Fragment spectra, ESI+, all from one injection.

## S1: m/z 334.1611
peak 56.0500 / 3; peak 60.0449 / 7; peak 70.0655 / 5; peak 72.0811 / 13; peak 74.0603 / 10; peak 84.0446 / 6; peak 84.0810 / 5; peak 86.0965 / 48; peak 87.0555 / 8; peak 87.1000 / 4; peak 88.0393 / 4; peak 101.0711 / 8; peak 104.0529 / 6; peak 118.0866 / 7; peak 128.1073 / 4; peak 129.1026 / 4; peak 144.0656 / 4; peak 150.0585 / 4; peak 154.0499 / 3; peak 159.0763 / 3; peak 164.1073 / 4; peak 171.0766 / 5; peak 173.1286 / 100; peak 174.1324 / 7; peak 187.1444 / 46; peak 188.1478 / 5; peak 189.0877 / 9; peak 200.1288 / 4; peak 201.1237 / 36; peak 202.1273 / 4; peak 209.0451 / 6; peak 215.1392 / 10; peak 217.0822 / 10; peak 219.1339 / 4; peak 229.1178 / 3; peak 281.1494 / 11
Likely formula C13H23N3O7 ([M+H]+, ion C13H24N3O7+). RT = 0.5 min.
Annotated peaks: 60.0449 = C2H6NO+; 70.0655 = C4H8N+; 72.0811 = C4H10N+; 74.0603 = C3H8NO+; 84.0446 = C4H6NO+; 84.0810 = C5H10N+; 86.0965 = C5H12N+; 87.0555 = C3H7N2O+; 88.0393 = C3H6NO2+; 101.0711 = C4H9N2O+; 118.0866 = C5H12NO2+; 128.1073 = C7H14NO+; 129.1026 = C6H13N2O+; 171.0766 = C7H11N2O3+; 173.1286 = C8H17N2O2+; 187.1444 = C9H19N2O2+; 189.0877 = C7H13N2O4+; 201.1237 = C9H17N2O3+; 209.0451 = C10H9O5+; 215.1392 = C10H19N2O3+; 217.0822 = C8H13N2O5+

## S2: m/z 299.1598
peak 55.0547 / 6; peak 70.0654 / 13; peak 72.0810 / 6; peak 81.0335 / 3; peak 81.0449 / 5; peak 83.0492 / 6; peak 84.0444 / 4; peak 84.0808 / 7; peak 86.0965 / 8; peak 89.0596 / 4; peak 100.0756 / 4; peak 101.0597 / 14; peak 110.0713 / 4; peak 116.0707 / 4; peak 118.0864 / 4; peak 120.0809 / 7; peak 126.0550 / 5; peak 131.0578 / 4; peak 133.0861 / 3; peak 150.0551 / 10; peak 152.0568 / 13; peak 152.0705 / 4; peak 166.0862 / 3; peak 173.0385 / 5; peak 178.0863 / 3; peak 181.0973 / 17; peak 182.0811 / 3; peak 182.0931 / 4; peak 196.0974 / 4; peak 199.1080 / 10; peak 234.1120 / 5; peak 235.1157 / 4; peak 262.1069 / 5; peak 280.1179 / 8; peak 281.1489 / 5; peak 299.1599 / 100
Tentative composition C14H23N2O5+. Another ion of the same compound would help confirm this. RT = 0.5 min.
Annotated peaks: 55.0547 = C4H7+; 70.0654 = C4H8N+; 72.0810 = C4H10N+; 81.0335 = C5H5O+; 81.0449 = C4H5N2+; 83.0492 = C5H7O+; 84.0444 = C4H6NO+; 84.0808 = C5H10N+; 86.0965 = C5H12N+; 89.0596 = C4H9O2+; 100.0756 = C5H10NO+; 101.0597 = C5H9O2+; 116.0707 = C5H10NO2+; 118.0864 = C5H12NO2+; 120.0809 = C8H10N+; 126.0550 = C6H8NO2+; 133.0861 = C6H13O3+; 150.0551 = C8H8NO2+; 152.0705 = C8H10NO2+; 166.0862 = C9H12NO2+; 178.0863 = C10H12NO2+; 181.0973 = C9H13N2O2+; 182.0811 = C9H12NO3+; 182.0931 = C10H14O3+•; 196.0974 = C10H14NO3+; 199.1080 = C9H15N2O3+; 234.1120 = C13H16NO3+ (CH7NO2 lost); 281.1489 = C14H21N2O4+ (H2O lost); 299.1599 = precursor

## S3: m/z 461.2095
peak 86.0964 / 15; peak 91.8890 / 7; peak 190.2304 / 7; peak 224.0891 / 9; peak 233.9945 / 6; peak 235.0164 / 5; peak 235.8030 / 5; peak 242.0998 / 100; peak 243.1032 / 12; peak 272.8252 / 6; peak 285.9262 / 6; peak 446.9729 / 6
Composition C18H34N2NaO10+; not identified further. RT = 0.6 min.
Annotated peaks: 86.0964 = C5H12N+; 224.0891 = C9H15NNaO4+; 242.0998 = C9H17NNaO5+

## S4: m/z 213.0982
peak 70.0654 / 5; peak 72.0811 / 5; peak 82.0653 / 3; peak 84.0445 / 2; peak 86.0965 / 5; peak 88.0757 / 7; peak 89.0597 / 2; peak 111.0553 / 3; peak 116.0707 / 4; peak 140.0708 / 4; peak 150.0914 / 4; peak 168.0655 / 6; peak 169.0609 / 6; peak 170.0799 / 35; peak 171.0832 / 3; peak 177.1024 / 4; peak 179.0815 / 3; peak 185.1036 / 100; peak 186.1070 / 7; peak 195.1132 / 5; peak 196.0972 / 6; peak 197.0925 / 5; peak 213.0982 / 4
Likely formula C8H12N4O3 ([M+H]+, ion C8H13N4O3+). RT = 0.6 min.
Annotated peaks: 70.0654 = C4H8N+; 72.0811 = C4H10N+; 86.0965 = C5H12N+; 88.0757 = C4H10NO+; 116.0707 = C5H10NO2+ (C3H3N3O lost); 140.0708 = C7H10NO2+ (CH3N3O lost); 169.0609 = C7H9N2O3+ (CH4N2 lost); 170.0799 = C6H10N4O2+•; 185.1036 = C7H13N4O2+ (CO lost); 213.0982 = precursor
Candidates for C8H12N4O3 [M+H]+, with the chance of each: CN(C=O)c1c(N)n(C)c(=O)n(C)c1=O 48%; none of these 52%

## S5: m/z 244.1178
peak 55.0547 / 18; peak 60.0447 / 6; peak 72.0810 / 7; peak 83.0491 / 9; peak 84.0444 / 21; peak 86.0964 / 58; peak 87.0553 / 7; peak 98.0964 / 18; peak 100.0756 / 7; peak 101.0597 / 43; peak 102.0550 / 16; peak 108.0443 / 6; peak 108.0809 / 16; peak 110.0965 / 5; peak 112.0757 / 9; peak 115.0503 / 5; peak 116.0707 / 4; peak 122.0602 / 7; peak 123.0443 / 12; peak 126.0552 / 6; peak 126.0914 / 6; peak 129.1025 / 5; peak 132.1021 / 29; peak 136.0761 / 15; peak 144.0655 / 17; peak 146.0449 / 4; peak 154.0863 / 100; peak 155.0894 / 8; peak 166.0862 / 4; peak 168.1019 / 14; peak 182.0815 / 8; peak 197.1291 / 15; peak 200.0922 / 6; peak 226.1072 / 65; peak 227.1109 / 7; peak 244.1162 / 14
Composition C11H18NO5+; not identified further. RT = 0.7 min.
Annotated peaks: 55.0547 = C4H7+; 60.0447 = C2H6NO+; 72.0810 = C4H10N+; 83.0491 = C5H7O+; 84.0444 = C4H6NO+; 86.0964 = C5H12N+; 98.0964 = C6H12N+; 100.0756 = C5H10NO+; 101.0597 = C5H9O2+; 102.0550 = C4H8NO2+; 108.0443 = C6H6NO+; 108.0809 = C7H10N+; 110.0965 = C7H12N+; 112.0757 = C6H10NO+; 116.0707 = C5H10NO2+; 122.0602 = C7H8NO+; 123.0443 = C7H7O2+; 126.0552 = C6H8NO2+; 126.0914 = C7H12NO+; 132.1021 = C6H14NO2+; 136.0761 = C8H10NO+; 144.0655 = C6H10NO3+; 146.0449 = C5H8NO4+ (C6H10O lost); 154.0863 = C8H12NO2+ (C3H6O3 lost); 166.0862 = C9H12NO2+ (C2H6O3 lost); 168.1019 = C9H14NO2+ (C2H4O3 lost); 182.0815 = C9H12NO3+ (C2H6O2 lost); 200.0922 = C9H14NO4+ (C2H4O lost); 226.1072 = C11H16NO4+ (H2O lost); 244.1162 = precursor

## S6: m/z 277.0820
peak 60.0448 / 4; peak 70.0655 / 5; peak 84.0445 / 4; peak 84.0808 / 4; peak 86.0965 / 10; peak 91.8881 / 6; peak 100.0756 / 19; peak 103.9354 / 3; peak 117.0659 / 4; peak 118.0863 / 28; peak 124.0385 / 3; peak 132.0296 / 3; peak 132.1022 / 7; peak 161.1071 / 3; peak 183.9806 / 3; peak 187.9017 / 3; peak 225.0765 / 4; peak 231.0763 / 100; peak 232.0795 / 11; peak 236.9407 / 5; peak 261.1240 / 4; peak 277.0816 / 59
Tentative composition C13H13N2O5+. RT = 0.8 min.
Annotated peaks: 60.0448 = C2H6NO+; 70.0655 = C4H8N+; 231.0763 = C12H11N2O3+ (CH2O2 lost); 277.0816 = precursor

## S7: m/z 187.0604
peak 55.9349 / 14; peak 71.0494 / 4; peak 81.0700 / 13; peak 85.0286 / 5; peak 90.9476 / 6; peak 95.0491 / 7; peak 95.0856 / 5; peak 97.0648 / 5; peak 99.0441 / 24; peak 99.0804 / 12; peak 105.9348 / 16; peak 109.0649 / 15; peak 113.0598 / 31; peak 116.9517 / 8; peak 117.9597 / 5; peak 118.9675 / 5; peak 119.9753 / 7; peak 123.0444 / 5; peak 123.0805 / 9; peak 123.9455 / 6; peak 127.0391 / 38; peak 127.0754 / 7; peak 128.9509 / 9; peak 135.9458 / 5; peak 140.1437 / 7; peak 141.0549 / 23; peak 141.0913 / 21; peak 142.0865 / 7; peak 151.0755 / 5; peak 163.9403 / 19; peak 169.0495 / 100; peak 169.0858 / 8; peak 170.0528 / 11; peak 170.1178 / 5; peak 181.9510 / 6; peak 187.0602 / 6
Likely formula C8H10O5 ([M+H]+, ion C8H11O5+). RT = 0.9 min.
Annotated peaks: 71.0494 = C4H7O+; 81.0700 = C6H9+; 85.0286 = C4H5O2+; 95.0491 = C6H7O+ (C2H4O4 lost); 97.0648 = C6H9O+ (C2H2O4 lost); 99.0441 = C5H7O2+ (C3H4O3 lost); 99.0804 = C6H11O+ (C2O4 lost); 109.0649 = C7H9O+ (CH2O4 lost); 113.0598 = C6H9O2+ (C2H2O3 lost); 123.0444 = C7H7O2+ (CH2O2 + H2O lost); 127.0391 = C6H7O3+ (C2H4O2 lost); 141.0549 = C7H9O3+ (CH2O2 lost); 169.0495 = C8H9O4+ (H2O lost); 187.0602 = precursor

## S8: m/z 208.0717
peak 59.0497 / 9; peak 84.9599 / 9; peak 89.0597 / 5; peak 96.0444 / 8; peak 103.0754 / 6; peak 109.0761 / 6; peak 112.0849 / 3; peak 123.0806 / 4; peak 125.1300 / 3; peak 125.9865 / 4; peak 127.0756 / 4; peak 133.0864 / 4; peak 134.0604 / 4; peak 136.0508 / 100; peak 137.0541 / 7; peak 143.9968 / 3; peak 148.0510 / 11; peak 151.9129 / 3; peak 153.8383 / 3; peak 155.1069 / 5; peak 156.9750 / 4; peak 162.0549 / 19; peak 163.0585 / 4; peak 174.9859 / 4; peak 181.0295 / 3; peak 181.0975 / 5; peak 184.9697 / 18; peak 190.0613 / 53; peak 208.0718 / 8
Likely formula C9H9N3O3 ([M+H]+, ion C9H10N3O3+). RT = 1.4 min.
Annotated peaks: 59.0497 = C3H7O+; 96.0444 = C5H6NO+; 109.0761 = C6H9N2+ (C3HNO3 lost); 136.0508 = C6H6N3O+ (C3H4O2 lost); 148.0510 = C7H6N3O+ (C2H4O2 lost); 190.0613 = C9H8N3O2+ (H2O lost); 208.0718 = precursor
Candidates for C9H9N3O3 [M+H]+, with the chance of each: triazolopropionic acid, O=C(O)CCn1nc2ccccn2c1=O 45%; none of these 55%

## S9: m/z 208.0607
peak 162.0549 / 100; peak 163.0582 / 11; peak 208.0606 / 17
Likely formula C10H9NO4 ([M+H]+, ion C10H10NO4+). RT = 1.8 min.
Annotated peaks: 162.0549 = C9H8NO2+ (CH2O2 lost); 208.0606 = precursor

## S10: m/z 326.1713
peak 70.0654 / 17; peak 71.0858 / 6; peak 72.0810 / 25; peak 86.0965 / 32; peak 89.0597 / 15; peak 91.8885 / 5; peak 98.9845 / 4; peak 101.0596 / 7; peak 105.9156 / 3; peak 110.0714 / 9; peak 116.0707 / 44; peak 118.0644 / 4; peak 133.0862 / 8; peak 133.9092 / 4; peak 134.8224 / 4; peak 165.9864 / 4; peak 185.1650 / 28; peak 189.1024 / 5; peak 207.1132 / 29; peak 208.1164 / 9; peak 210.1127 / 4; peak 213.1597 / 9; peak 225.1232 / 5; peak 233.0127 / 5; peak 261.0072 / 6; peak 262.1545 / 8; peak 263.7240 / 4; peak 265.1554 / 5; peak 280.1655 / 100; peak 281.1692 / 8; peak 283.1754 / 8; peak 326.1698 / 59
Tentative composition C15H24N3O5+. RT = 2.0 min.
Annotated peaks: 70.0654 = C4H8N+; 71.0858 = C5H11+; 72.0810 = C4H10N+; 86.0965 = C5H12N+; 89.0597 = C4H9O2+; 101.0596 = C5H9O2+; 110.0714 = C5H8N3+; 116.0707 = C5H10NO2+; 133.0862 = C6H13O3+; 185.1650 = C10H21N2O+; 189.1024 = C11H13N2O+; 207.1132 = C11H15N2O2+; 210.1127 = C11H16NO3+; 213.1597 = C11H21N2O2+; 225.1232 = C11H17N2O3+; 262.1545 = C14H20N3O2+ (CH2O2 + H2O lost); 265.1554 = C14H21N2O3+ (CH3NO2 lost); 280.1655 = C14H22N3O3+ (CH2O2 lost); 326.1698 = precursor

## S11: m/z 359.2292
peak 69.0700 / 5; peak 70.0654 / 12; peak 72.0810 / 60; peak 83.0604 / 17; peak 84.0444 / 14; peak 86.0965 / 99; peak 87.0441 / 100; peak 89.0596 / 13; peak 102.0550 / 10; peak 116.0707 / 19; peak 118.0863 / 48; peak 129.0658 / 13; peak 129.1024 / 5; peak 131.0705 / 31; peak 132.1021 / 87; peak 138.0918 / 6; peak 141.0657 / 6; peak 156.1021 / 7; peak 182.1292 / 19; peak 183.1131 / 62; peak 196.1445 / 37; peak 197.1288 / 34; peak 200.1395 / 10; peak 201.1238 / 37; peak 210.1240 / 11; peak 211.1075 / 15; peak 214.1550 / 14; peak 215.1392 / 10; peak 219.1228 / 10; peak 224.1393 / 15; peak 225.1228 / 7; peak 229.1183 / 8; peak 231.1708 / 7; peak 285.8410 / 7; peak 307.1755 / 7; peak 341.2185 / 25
Likely formula C16H30N4O5 ([M+H]+, ion C16H31N4O5+). RT = 2.1 min.
Annotated peaks: 69.0700 = C5H9+; 70.0654 = C4H8N+; 72.0810 = C4H10N+; 83.0604 = C4H7N2+; 84.0444 = C4H6NO+; 86.0965 = C5H12N+; 87.0441 = C4H7O2+; 89.0596 = C4H9O2+; 102.0550 = C4H8NO2+; 116.0707 = C5H10NO2+; 118.0863 = C5H12NO2+; 129.0658 = C5H9N2O2+; 129.1024 = C6H13N2O+; 131.0705 = C6H11O3+; 132.1021 = C6H14NO2+; 138.0918 = C8H12NO+; 141.0657 = C6H9N2O2+; 156.1021 = C8H14NO2+; 182.1292 = C9H16N3O+; 183.1131 = C9H15N2O2+; 196.1445 = C10H18N3O+; 197.1288 = C10H17N2O2+; 200.1395 = C9H18N3O2+; 201.1238 = C9H17N2O3+; 210.1240 = C10H16N3O2+; 211.1075 = C10H15N2O3+; 214.1550 = C10H20N3O2+; 215.1392 = C10H19N2O3+; 219.1228 = C10H19O5+; 224.1393 = C11H18N3O2+; 225.1228 = C11H17N2O3+; 229.1183 = C10H17N2O4+; 231.1708 = C11H23N2O3+; 341.2185 = C16H29N4O4+ (H2O lost)

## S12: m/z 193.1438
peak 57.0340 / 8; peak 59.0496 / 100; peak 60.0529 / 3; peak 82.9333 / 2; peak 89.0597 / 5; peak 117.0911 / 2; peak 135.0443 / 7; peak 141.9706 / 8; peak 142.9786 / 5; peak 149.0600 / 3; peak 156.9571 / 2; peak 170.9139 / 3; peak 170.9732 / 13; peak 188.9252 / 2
Likely formula C9H20O4 ([M+H]+, ion C9H21O4+). RT = 2.2 min.
Annotated peaks: 57.0340 = C3H5O+; 59.0496 = C3H7O+; 89.0597 = C4H9O2+
Candidates for C9H20O4 [M+H]+, with the chance of each: 2-[2-(2-hydroxypropoxy)propoxy]propan-1-ol, CC(O)COC(C)COC(C)CO 34%; 3-[3-(3-hydroxypropoxy)propoxy]propan-1-ol, OCCCOCCCOCCCO 28%; 1-[2-(2-hydroxypropoxy)propoxy]propan-2-ol, CC(O)COCC(C)OCC(C)O 5%; none of these 33%

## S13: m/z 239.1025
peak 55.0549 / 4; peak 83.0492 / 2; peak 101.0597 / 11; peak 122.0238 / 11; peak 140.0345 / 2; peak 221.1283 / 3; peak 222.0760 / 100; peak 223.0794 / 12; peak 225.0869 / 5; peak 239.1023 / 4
Composition C11H15N2O4+; not identified further. RT = 2.3 min.
Annotated peaks: 55.0549 = C4H7+; 101.0597 = C5H9O2+; 122.0238 = C6H4NO2+; 222.0760 = C11H12NO4+ (NH3 lost); 225.0869 = C10H13N2O4+ (CH2 lost); 239.1023 = precursor

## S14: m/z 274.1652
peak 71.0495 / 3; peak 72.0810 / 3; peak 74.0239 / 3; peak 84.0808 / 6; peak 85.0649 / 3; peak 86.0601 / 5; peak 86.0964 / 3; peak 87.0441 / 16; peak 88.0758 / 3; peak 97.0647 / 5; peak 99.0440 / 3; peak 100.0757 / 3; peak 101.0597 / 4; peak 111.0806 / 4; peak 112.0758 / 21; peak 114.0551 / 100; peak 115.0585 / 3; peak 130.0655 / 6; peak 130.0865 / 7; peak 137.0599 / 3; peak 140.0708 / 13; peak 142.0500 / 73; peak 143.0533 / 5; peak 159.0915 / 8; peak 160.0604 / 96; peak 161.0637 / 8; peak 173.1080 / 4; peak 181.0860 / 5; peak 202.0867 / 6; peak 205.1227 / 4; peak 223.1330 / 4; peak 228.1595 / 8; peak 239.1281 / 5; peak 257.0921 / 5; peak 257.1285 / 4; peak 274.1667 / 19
Likely formula C13H23NO5 ([M+H]+, ion C13H24NO5+). RT = 2.4 min.
Annotated peaks: 84.0808 = C5H10N+; 86.0601 = C4H8NO+; 87.0441 = C4H7O2+; 97.0647 = C6H9O+; 111.0806 = C7H11O+; 112.0758 = C6H10NO+; 114.0551 = C5H8NO2+; 130.0655 = C9H8N+; 130.0865 = C6H12NO2+; 140.0708 = C7H10NO2+; 142.0500 = C6H8NO3+; 160.0604 = C6H10NO4+; 181.0860 = C10H13O3+ (C3H11NO2 lost); 228.1595 = C12H22NO3+ (CH2O2 lost); 239.1281 = C13H19O4+ (H2O + NH3 lost); 274.1667 = precursor
Candidates for C13H23NO5 [M+H]+, with the chance of each: CCCCCC(=O)CC(NCCCC(=O)O)C(=O)O (in silico) 21%; none of these 79%

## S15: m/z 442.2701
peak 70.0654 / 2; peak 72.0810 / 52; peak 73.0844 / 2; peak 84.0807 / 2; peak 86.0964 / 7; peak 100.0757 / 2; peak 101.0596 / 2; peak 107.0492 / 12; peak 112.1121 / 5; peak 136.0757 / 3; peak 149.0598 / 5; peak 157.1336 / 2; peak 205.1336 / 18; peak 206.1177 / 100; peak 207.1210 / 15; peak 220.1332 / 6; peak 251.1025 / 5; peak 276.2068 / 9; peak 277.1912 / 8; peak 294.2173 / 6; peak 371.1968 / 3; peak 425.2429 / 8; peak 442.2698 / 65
Likely formula C25H35N3O4 ([M+H]+, ion C25H36N3O4+). RT = 2.6 min.
Annotated peaks: 72.0810 = C4H10N+; 86.0964 = C5H12N+; 107.0492 = C7H7O+; 112.1121 = C7H14N+; 149.0598 = C9H9O2+; 205.1336 = C12H17N2O+; 206.1177 = C12H16NO2+; 220.1332 = C13H18NO2+; 251.1025 = C12H15N2O4+; 276.2068 = C16H26N3O+; 277.1912 = C16H25N2O2+; 294.2173 = C16H28N3O2+; 425.2429 = C25H33N2O4+ (NH3 lost); 442.2698 = precursor
Candidates for C25H35N3O4 [M+H]+, with the chance of each: NCCCCN(CCCNC(=O)CCc1ccc(O)cc1)C(=O)CCc1ccc(O)cc1 (in silico) 17%; O=C(CCc1ccc(O)cc1)NCCCCNCCCNC(=O)CCc1ccc(O)cc1 (in silico) 3%; none of these 80%

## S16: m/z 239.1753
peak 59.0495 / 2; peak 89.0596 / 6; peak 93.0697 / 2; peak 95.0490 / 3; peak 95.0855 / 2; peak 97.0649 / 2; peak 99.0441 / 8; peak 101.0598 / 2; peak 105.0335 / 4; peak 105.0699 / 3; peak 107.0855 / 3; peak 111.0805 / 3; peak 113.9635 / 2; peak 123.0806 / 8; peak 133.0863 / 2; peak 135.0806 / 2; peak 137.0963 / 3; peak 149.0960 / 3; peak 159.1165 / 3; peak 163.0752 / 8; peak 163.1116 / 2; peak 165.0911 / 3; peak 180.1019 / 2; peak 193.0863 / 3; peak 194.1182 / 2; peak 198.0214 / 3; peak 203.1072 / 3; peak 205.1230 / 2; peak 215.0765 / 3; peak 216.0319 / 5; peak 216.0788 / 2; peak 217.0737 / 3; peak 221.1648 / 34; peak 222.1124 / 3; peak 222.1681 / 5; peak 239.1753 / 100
Likely formula C13H22N2O2 ([M+H]+, ion C13H23N2O2+). RT = 2.6 min.
Annotated peaks: 59.0495 = C3H7O+; 93.0697 = C7H9+; 95.0490 = C6H7O+; 95.0855 = C7H11+; 97.0649 = C6H9O+; 99.0441 = C5H7O2+; 101.0598 = C5H9O2+; 105.0335 = C7H5O+; 105.0699 = C8H9+; 107.0855 = C8H11+; 111.0805 = C7H11O+; 123.0806 = C8H11O+; 135.0806 = C9H11O+; 137.0963 = C9H13O+; 149.0960 = C10H13O+ (C3H10N2O lost); 159.1165 = C12H15+ (CH8N2O2 lost); 163.1116 = C11H15O+ (C2H8N2O lost); 165.0911 = C10H13O2+ (C3H10N2 lost); 180.1019 = C10H14NO2+ (C3H9N lost); 194.1182 = C11H16NO2+ (C2H7N lost); 221.1648 = C13H21N2O+ (H2O lost); 239.1753 = precursor

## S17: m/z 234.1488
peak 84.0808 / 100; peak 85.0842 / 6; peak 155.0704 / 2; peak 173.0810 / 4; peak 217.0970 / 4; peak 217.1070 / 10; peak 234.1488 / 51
Composition C14H20NO2+; not identified further. RT = 2.7 min.
Annotated peaks: 84.0808 = C5H10N+; 234.1488 = precursor

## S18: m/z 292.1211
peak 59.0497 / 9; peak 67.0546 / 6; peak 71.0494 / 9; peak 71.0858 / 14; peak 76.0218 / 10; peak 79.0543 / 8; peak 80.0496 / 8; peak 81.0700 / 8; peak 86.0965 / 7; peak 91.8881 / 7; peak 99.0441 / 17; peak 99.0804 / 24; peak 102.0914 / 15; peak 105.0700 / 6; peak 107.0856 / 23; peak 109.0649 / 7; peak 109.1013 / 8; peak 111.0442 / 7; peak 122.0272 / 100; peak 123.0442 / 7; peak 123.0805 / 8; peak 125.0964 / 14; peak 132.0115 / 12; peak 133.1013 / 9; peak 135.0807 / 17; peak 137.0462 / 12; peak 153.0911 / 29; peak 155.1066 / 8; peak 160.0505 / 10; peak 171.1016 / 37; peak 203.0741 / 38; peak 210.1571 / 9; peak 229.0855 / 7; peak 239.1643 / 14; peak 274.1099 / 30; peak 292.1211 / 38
Likely formula C12H21NO5S ([M+H]+, ion C12H22NO5S+). RT = 2.8 min.
Annotated peaks: 59.0497 = C3H7O+; 67.0546 = C5H7+; 71.0494 = C4H7O+; 71.0858 = C5H11+; 76.0218 = C2H6NS+; 79.0543 = C6H7+; 80.0496 = C5H6N+; 81.0700 = C6H9+; 86.0965 = C5H12N+; 99.0441 = C5H7O2+; 99.0804 = C6H11O+; 102.0914 = C5H12NO+; 105.0700 = C8H9+; 107.0856 = C8H11+; 109.0649 = C7H9O+; 109.1013 = C8H13+; 111.0442 = C6H7O2+; 122.0272 = C3H8NO2S+; 123.0442 = C7H7O2+; 123.0805 = C8H11O+; 125.0964 = C8H13O+; 132.0115 = C4H6NO2S+; 133.1013 = C10H13+; 135.0807 = C9H11O+; 153.0911 = C9H13O2+; 155.1066 = C9H15O2+; 171.1016 = C9H15O3+; 203.0741 = C9H15O3S+ (C3H7NO2 lost); 292.1211 = precursor
